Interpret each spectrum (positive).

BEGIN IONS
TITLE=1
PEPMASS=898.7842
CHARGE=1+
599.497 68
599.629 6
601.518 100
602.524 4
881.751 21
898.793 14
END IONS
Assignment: triacylglycerol; TG 54:5; C57H100O6; [M+NH4]+. It comes off at 10.2 min.
Fragment ions: 881.751: C57H101O6+ (NH3 lost)

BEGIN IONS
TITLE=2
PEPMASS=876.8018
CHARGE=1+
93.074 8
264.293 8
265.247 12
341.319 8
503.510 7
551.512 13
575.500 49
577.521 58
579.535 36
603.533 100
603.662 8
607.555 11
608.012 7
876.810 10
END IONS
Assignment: Level 3: TG 52:2 | C55H102O6 | [M+NH4]+. It comes off at 11.1 min.
Fragment ions: 575.500: C37H67O4+ | 341.319: C25H41+

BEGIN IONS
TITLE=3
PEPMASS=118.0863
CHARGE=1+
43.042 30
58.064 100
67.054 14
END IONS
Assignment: Composition C5H12NO2+; not identified further. (p = 1.00). It comes off at 3.5 min.
Fragment ions: 58.064: C3H8N+ (C2H4O2 lost)

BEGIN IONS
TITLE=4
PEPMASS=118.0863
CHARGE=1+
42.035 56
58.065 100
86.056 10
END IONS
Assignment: Composition C5H12NO2+; not identified further. (p = 1.00). It comes off at 8.0 min.
Fragment ions: 58.065: C3H8N+ (C2H4O2 lost)

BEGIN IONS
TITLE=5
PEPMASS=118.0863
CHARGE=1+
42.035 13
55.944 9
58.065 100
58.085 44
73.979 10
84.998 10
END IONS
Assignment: Composition C5H12NO2+; not identified further. (p = 0.99). It comes off at 2.9 min.
Fragment ions: 58.065: C3H8N+ (C2H4O2 lost)

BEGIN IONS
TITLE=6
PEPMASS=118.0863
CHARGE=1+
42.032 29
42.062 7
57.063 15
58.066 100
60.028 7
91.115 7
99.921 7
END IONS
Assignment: Composition C5H12NO2+; not identified further. (p = 0.98). It comes off at 4.7 min.
Fragment ions: 58.066: C3H8N+ (C2H4O2 lost)

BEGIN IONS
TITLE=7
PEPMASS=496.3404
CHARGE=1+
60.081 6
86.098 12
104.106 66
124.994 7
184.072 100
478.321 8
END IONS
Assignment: Level 3: LPC 16:0 | C24H50NO7P | [M+H]+. It comes off at 1.6 min.
Fragment ions: 184.072: C5H15NO4P+ | 104.106: C5H14NO+ | 60.081: C3H10N+

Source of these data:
Preparation in this study: Tissue extracted with acetonitrile:isopropanol:water (3:3:2), dried and resuspended in 50% acetonitrile; Q-TOF LC-MS/MS, positive mode.
Run type: pooled QC
Method: Q-TOF LC-MS/MS positive mode
Title: Metabolomics Workbench ST000330 - GNPS - Effects of Zinc on GI tract metabolites (Part 1: Esophagus)
Tags: Metabolomics Workbench, ST000330, Metabolomics
